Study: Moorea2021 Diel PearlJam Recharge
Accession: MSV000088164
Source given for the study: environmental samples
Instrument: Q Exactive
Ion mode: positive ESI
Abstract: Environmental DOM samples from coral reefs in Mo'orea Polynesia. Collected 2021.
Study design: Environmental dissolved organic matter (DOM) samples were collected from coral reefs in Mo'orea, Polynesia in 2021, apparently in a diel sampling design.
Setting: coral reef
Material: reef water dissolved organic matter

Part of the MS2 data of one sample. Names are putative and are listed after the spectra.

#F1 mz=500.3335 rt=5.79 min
100.112=15 C6H14N+; 114.091=100 C6H12NO+; 182.154=19 C11H20NO+; 210.149=81 C12H20NO2+; 228.160=14 C12H22NO3+; 242.175=18 C13H24NO3+; 259.202=18 C13H27N2O3+; 337.213=21 C18H29N2O4+; 369.239=26 C19H33N2O5+; 500.334=55 C25H46N3O7+ (precursor)
#F2 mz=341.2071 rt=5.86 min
83.086=27 C6H11+; 100.039=66 C4H6NO2+; 111.044=10 C6H7O2+; 114.092=14 C6H12NO+; 182.118=94 C10H16NO2+; 199.144=27 C10H19N2O2+; 281.186=27 C15H25N2O3+ (C2H4O2 lost); 309.181=100 C16H25N2O4+ (CH4O lost); 324.151=7; 341.209=22 C17H29N2O5+ (precursor)
#F3 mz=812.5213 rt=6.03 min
81.070=4 C6H9+; 87.044=14 C4H7O2+; 89.060=100 C4H9O2+; 99.081=14 C6H11O+; 113.096=6 C7H13O+; 131.070=7 C6H11O3+; 133.086=75 C6H13O3+; 143.107=5 C8H15O2+; 177.112=18 C8H17O4+
#F4 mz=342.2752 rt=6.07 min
83.086=23 C6H11+; 128.107=54 C7H14NO+; 170.154=49 C10H20NO+; 198.149=100 C11H20NO2+; 255.171=52 C13H23N2O3+ (C5H13N lost); 261.149=12; 289.144=14; 307.154=22; 325.165=22; 342.276=68 C18H36N3O3+ (precursor)
#F5 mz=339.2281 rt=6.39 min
82.065=9 C5H8N+; 98.096=7 C6H12N+; 110.060=70 C6H8NO+; 111.044=4 C6H7O2+; 112.076=3; 138.127=4; 180.138=100 C11H18NO+; 197.165=18 C11H21N2O+; 307.202=51 C17H27N2O3+ (CH4O lost); 339.228=26 C18H31N2O4+ (precursor)
#F6 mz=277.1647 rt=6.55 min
97.101=69 C7H13+; 107.086=30 C8H11+; 125.096=100 C8H13O+; 135.080=24 C9H11O+; 153.091=22; 171.102=15 C9H15O3+; 189.112=29 C9H17O4+ (C4H8O2 lost); 203.128=65 C10H19O4+ (C3H6O2 lost); 227.128=28 C12H19O4+ (CH6O2 lost); 259.154=52 C13H23O5+ (H2O lost)
#F7 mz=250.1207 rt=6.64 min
101.060=16 C5H9O2+; 114.055=5 C5H8NO2+; 115.075=4; 122.073=5 C5H13ClN+; 129.055=15 C6H9O3+; 132.053=4; 190.100=50 C9H17ClNO+ (C2H4O2 lost); 218.095=100 C10H17ClNO2+ (CH4O lost); 250.118=8 C11H21ClNO3+ (precursor)
#F8 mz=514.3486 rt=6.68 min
114.091=43 C6H12NO+; 129.091=28 C7H13O2+; 182.154=24 C11H20NO+; 206.118=23 C12H16NO2+; 210.149=100 C12H20NO2+; 224.128=30 C12H18NO3+; 256.155=26 C13H22NO4+; 337.212=23 C18H29N2O4+; 369.239=23 C19H33N2O5+; 514.349=72 C26H48N3O7+ (precursor)
#F9 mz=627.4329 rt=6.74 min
100.112=21 C6H14N+; 182.154=22 C11H20NO+; 209.165=12 C12H21N2O+; 210.149=100 C12H20NO2+; 242.175=19 C13H24NO3+; 259.202=12 C13H27N2O3+; 337.212=19 C18H29N2O4+; 369.239=17 C19H33N2O5+; 595.407=11 C31H55N4O7+ (CH4O lost); 627.433=45 C32H59N4O8+ (precursor)
#F10 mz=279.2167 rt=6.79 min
87.081=100 C5H11O+; 99.044=19 C5H7O2+; 109.065=13 C7H9O+; 119.086=12 C9H11+; 131.049=15; 145.122=50 C8H17O2+; 159.117=14; 173.060=19; 205.086=19; 261.149=36
#F11 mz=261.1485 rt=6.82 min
95.086=13 C7H11+; 131.049=37 C9H7O+; 149.096=14 C10H13O+; 163.075=17 C10H11O2+ (C6H10O lost); 163.148=22 C12H19+ (C4H2O3 lost); 173.060=49 C11H9O2+ (C5H12O lost); 181.158=17; 205.086=29 C12H13O3+ (C4H8 lost); 216.196=37; 261.148=100 C16H21O3+ (precursor)
#F12 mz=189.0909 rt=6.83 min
77.006=6; 83.086=9; 91.021=6; 95.049=7 C6H7O+ (C6H6O lost); 129.070=4 C10H9+ (C2H4O2 lost); 143.086=3 C11H11+ (CH2O2 lost); 145.102=3 C11H13+ (CO2 lost); 161.096=5 C11H13O+ (CO lost); 171.081=61 C12H11O+ (H2O lost); 189.091=100 C12H13O2+ (precursor)

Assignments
F1 (500.3335): Likely formula C25H45N3O7 ([M+H]+, ion C25H46N3O7+). Class: Fatty Acyls.
F2 (341.2071): Ion formula C17H29N2O5+; adduct and structure open.
F3 (812.5213): Likely formula C36H74O18 ([M+NH4]+, ion C36H78NO18+).
Ranked candidates for C36H74O18 [M+NH4]+: 30% CCC(COCCOCCOCCOCCOCCO)(COCCOCCOCCOCCOCCO)COCCOCCOCCOCCOCCO | 5% CCC(COCCOCCOCCOCCO)(COCCOCCOCCOCCO)COCCOCCOCCOCCOCCOCCOCCO (in silico) | 4% CCC(CO)(COCCOCCOCCOCCOCCOCCOCCO)COCCOCCOCCOCCOCCOCCOCCOCCO (in silico) | 61% not listed
F4 (342.2752): Likely formula C18H35N3O3 ([M+H]+, ion C18H36N3O3+). Class: Carboxylic acids and derivatives.
F5 (339.2281): Likely formula C18H30N2O4 ([M+H]+, ion C18H31N2O4+).
F6 (277.1647): Likely formula C13H24O6 ([M+H]+, ion C13H25O6+).
Ranked candidates for C13H24O6 [M+H]+: 7% 9-O-(2,3-dihydroxypropyl) 1-O-methyl nonanedioate, COC(=O)CCCCCCCC(=O)OCC(O)CO (in silico) | 93% not listed
F7 (250.1207): Likely formula C11H20ClNO3 ([M+H]+, ion C11H21ClNO3+).
F8 (514.3486): Likely formula C26H47N3O7 ([M+H]+, ion C26H48N3O7+).
Ranked candidates for C26H47N3O7 [M+H]+: 46% COC(=O)CCCCCNC(=O)CCCCCNC(=O)CCCCCNC(=O)CCCCC(=O)OC | 54% not listed
F9 (627.4329): Likely formula C32H58N4O8 ([M+H]+, ion C32H59N4O8+).
F10 (279.2167): Likely formula C14H30O5 ([M+H]+, ion C14H31O5+).
Ranked candidates for C14H30O5 [M+H]+: 22% CCOCC(C)OCC(C)OCC(C)OCC(C)O | 10% 2-[2-[2-(2-ethoxypropoxy)propoxy]propoxy]propan-1-ol, CCOC(C)COC(C)COC(C)COC(C)CO | 68% not listed
F11 (261.1485): Ion formula C16H21O3+; adduct and structure open.
F12 (189.0909): Ion formula C12H13O2+; adduct and structure open.
